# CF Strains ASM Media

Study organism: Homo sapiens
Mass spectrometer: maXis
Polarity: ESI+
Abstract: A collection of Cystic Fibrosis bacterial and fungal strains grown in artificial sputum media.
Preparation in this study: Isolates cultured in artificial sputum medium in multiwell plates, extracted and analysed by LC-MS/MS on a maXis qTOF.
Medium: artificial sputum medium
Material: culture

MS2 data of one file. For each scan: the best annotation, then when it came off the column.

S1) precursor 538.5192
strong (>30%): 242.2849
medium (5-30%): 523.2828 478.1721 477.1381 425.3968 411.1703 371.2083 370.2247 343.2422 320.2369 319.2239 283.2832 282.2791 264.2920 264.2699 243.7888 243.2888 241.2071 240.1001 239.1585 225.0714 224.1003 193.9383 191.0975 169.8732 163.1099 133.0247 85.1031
The ion is C34H68NO3+. Confidence 0.93. Elutes at 7.4 min.
Assigned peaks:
- 425.3968 C27H53O3+ (C7H15N lost)
- 282.2791 C18H36NO+
- 264.2699 C18H34N+
- 242.2849 C16H36N+

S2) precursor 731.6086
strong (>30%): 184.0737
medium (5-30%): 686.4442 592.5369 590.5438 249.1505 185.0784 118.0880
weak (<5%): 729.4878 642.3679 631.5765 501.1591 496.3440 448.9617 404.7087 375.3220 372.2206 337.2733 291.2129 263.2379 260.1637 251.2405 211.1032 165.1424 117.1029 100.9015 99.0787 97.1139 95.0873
sphingomyelin; SM 36:1;O2; C41H83N2O6P; [M+H]+. Elutes at 9.3 min.
Assigned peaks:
- 291.2129 C22H27+
- 263.2379 C18H31O+
- 260.1637 C16H22NO2+
- 184.0737 C5H15NO4P+
- 117.1029 C5H13N2O+

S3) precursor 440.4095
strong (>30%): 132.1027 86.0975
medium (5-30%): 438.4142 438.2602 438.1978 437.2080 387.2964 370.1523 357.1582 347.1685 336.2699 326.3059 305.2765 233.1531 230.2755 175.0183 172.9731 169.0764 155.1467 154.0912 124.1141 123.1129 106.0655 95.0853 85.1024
Likely formula C27H53NO3 ([M+H]+, ion C27H54NO3+). Likely class: Carboxylic acids and derivatives. Confidence 0.93. Elutes at 10.5 min.
Assigned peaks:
- 326.3059 C20H40NO2+ (C7H14O lost)
- 132.1027 C6H14NO2+
- 106.0655 C7H8N+
- 95.0853 C7H11+
- 86.0975 C5H12N+
- 85.1024 C6H13+
Possible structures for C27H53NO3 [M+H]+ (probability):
- 2-(henicosanoylamino)-4-methylpentanoic acid, CCCCCCCCCCCCCCCCCCCCC(=O)NC(CC(C)C)C(=O)O (in silico) 0.11
- something else 0.89

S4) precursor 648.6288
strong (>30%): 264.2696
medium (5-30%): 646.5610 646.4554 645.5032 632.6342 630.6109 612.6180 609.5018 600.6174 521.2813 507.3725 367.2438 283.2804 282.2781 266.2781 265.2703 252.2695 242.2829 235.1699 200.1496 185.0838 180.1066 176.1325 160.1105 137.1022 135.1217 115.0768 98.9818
Lipid: Cer 18:1;O2/24:1 (C42H81NO3, [M+H]+). Elutes at 9.7 min.
Assigned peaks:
- 282.2781 C18H36NO+
- 264.2696 C18H34N+
- 252.2695 C17H34N+
- 242.2829 C16H36N+
- 235.1699 C15H23O2+
- 115.0768 C6H11O2+

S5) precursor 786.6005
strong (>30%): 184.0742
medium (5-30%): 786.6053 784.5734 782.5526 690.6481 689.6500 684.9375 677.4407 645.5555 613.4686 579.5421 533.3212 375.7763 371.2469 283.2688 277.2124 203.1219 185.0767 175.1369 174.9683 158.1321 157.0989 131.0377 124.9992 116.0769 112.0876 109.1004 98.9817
Level 3: PC 36:2 | C44H84NO8P | [M+H]+. Sum composition; the individual chains are not resolved. Elutes at 10.0 min.
Assigned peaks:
- 786.6053 C44H85NO8P+ precursor
- 645.5555 C38H78O5P+ (C6H7NO3 lost)
- 533.3212 C27H50O8P+
- 124.9992 C2H6O4P+
- 109.1004 C8H13+

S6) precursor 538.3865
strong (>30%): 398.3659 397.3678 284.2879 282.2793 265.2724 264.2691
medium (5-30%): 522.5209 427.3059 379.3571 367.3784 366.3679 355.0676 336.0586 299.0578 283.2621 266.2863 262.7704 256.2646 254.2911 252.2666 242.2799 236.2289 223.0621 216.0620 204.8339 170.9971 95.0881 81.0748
lysophosphatidylethanolamine; LPE 22:0; C27H56NO7P; [M+H]+. Branching and the place of the chain on the backbone are not determined. Elutes at 8.9 min.
Assigned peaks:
- 398.3659 C24H48NO3+ (C3H9O4P lost)
- 397.3678 C25H49O3+ (C2H8NO4P lost)
- 379.3571 C25H47O2+ (C2H10NO5P lost)
- 283.2621 C18H35O2+
- 282.2793 C18H36NO+
- 266.2863 C18H36N+
- 264.2691 C18H34N+
- 256.2646 C16H34NO+
- 252.2666 C17H34N+
- 216.0620 C5H15NO6P+

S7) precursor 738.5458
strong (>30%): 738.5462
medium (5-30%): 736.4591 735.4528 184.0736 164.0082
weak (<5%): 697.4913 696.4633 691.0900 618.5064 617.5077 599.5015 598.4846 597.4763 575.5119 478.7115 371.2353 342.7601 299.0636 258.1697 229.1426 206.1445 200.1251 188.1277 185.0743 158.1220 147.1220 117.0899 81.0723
[M+H]+ of PC O-34:5, C42H76NO7P (rule-based lipid annotation). Elutes at 10.6 min.
Assigned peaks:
- 738.5462 C42H77NO7P+ precursor
- 617.5077 C39H70O3P+ (C3H7NO4 lost)
- 599.5015 C39H67O4+ (C3H10NO3P lost)
- 258.1697 C13H24NO4+
- 229.1426 C12H21O4+
- 188.1277 C9H18NO3+
- 184.0736 C5H15NO4P+
- 117.0899 C6H13O2+

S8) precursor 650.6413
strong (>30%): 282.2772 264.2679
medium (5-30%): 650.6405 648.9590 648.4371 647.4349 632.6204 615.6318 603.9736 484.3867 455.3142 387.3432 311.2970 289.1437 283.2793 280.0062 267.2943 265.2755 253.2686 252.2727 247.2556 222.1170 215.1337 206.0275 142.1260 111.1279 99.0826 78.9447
Fragments are those of a ceramide. Mass fits Cer 18:1;O2/24:0, C42H83NO3, as [M+H]+. Double-bond positions are not determined. Elutes at 9.7 min.
Assigned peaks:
- 650.6405 C42H84NO3+ precursor
- 311.2970 C20H39O2+
- 282.2772 C18H36NO+
- 264.2679 C18H34N+

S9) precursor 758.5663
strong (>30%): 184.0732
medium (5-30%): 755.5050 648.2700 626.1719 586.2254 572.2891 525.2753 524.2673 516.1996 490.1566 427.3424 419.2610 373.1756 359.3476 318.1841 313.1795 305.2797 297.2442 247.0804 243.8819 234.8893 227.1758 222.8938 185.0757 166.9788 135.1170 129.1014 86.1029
phosphatidylcholine; PC 34:2; C42H80NO8P; [M+H]+. Elutes at 6.8 min.
Assigned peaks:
- 427.3424 C25H47O5+
- 373.1756 C18H30O6P+
- 297.2442 C18H33O3+
- 184.0732 C5H15NO4P+
- 135.1170 C10H15+

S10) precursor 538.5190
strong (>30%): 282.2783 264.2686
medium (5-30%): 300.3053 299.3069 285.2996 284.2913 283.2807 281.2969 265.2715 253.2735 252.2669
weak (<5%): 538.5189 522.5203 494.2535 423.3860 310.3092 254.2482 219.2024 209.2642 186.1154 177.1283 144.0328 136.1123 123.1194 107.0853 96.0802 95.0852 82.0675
ceramide; Cer 18:1;O2/16:0; C34H67NO3; [M+H]+. Elutes at 9.9 min.
Assigned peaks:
- 538.5189 C34H68NO3+ precursor
- 310.3092 C20H40NO+
- 282.2783 C18H36NO+
- 264.2686 C18H34N+
- 254.2482 C16H32NO+
- 252.2669 C17H34N+
- 177.1283 C12H17O+
- 136.1123 C9H14N+

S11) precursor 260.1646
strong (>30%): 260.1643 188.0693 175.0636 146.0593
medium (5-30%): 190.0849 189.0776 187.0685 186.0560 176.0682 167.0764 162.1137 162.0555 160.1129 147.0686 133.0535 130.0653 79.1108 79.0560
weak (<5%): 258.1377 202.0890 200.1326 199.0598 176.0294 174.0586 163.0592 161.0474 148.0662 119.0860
Likely formula C16H21NO2 ([M+H]+, ion C16H22NO2+). Likely class: Quinolines and derivatives. Confidence 0.94. Elutes at 9.0 min.
Assigned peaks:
- 260.1643 C16H22NO2+ precursor
- 190.0849 C11H12NO2+ (C5H10 lost)
- 188.0693 C11H10NO2+ (C5H12 lost)
- 162.0555 C9H8NO2+ (C7H14 lost)
- 160.1129 C11H14N+ (C5H8O2 lost)
- 146.0593 C9H8NO+ (C7H14O lost)
- 130.0653 C9H8N+ (C7H14O2 lost)
- 119.0860 C9H11+ (C7H11NO2 lost)
Possible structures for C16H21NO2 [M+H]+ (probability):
- 2-heptyl-3-hydroxy-4(1H)-Quinolone, CCCCCCCc1nc2ccccc2c(O)c1O 0.40
- something else 0.60

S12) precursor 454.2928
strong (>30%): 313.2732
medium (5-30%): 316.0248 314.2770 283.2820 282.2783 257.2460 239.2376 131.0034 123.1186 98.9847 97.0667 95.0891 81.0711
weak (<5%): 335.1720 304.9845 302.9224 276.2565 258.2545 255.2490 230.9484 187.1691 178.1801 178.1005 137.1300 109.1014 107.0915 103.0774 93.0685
Fragments are those of a lysophosphatidylethanolamine. Mass fits LPE 16:0, C21H44NO7P, as [M+H]+. The spectrum gives chain length, not branching or attachment site. Elutes at 6.7 min.
Assigned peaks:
- 313.2732 C19H37O3+ (C2H8NO4P lost)
- 282.2783 C18H36NO+ (C3H9O6P lost)
- 257.2460 C16H33O2+ (C5H12NO5P lost)
- 239.2376 C16H31O+
- 187.1691 C11H23O2+
- 109.1014 C8H13+
- 98.9847 H4O4P+
- 93.0685 C7H9+
- 81.0711 C6H9+

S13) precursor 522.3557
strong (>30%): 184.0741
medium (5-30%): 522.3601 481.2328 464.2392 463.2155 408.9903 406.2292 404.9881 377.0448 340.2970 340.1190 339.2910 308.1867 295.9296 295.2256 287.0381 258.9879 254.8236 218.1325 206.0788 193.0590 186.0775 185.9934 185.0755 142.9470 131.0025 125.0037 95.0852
The ion is C26H53NO7P+. Likely class: Glycerophospholipids. Confidence 0.98. Elutes at 6.8 min.
Assigned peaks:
- 522.3601 C26H53NO7P+ precursor
- 339.2910 C21H39O3+ (C5H14NO4P lost)
- 295.2256 C18H31O3+
- 184.0741 C5H15NO4P+
- 95.0852 C7H11+

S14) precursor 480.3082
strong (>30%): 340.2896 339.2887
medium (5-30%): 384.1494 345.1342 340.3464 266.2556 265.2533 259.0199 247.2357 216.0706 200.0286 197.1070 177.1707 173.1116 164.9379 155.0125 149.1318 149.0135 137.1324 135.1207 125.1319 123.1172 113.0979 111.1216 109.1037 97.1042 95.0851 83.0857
Fragments are those of a lysophosphatidylethanolamine. Mass fits LPE 18:1, C23H46NO7P, as [M+H]+. Elutes at 6.7 min.
Assigned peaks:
- 339.2887 C21H39O3+ (C2H8NO4P lost)
- 265.2533 C18H33O+
- 149.1318 C11H17+
- 137.1324 C10H17+
- 125.1319 C9H17+
- 123.1172 C9H15+
- 95.0851 C7H11+
- 83.0857 C6H11+

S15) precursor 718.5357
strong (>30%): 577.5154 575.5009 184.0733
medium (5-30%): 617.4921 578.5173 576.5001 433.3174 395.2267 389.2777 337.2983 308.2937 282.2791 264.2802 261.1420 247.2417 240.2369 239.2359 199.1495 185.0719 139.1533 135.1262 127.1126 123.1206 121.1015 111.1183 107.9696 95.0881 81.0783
The ion is C39H77NO8P+. Likely class: Glycerophospholipids. Confidence 0.97. Elutes at 8.5 min.
Assigned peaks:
- 617.4921 C35H70O6P+ (C4H7NO2 lost)
- 577.5154 C37H69O4+ (C2H8NO4P lost)
- 576.5001 C36H66NO4+ (C3H11O4P lost)
- 575.5009 C37H67O4+ (C2H10NO4P lost)
- 308.2937 C20H38NO+
- 282.2791 C18H36NO+
- 247.2417 C18H31+
- 239.2359 C16H31O+
- 199.1495 C15H19+
- 184.0733 C5H15NO4P+
- 127.1126 C8H15O+
- 121.1015 C9H13+

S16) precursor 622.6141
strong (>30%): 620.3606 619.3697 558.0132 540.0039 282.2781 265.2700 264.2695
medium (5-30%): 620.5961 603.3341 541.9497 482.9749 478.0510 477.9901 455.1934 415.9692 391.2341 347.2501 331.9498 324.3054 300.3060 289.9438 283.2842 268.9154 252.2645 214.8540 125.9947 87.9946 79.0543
Head-group and chain ions give ceramide: Cer 18:1;O2/22:0, C40H79NO3, [M+H]+. Double-bond positions are not determined. Elutes at 10.3 min.
Assigned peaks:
- 282.2781 C18H36NO+
- 264.2695 C18H34N+
- 79.0543 C6H7+

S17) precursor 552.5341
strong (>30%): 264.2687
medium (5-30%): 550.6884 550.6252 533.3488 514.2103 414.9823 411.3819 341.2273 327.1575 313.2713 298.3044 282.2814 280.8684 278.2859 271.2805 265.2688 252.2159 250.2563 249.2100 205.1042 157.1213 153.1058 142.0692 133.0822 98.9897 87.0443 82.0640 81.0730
Fragments are those of a ceramide. Mass fits Cer 18:1;O2/17:0, C35H69NO3, as [M+H]+. Double-bond positions are not determined. Elutes at 9.5 min.
Assigned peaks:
- 411.3819 C26H51O3+ (C9H19N lost)
- 313.2713 C19H37O3+
- 282.2814 C18H36NO+
- 278.2859 C19H36N+
- 264.2687 C18H34N+
- 157.1213 C9H17O2+
- 87.0443 C4H7O2+
- 82.0640 C5H8N+
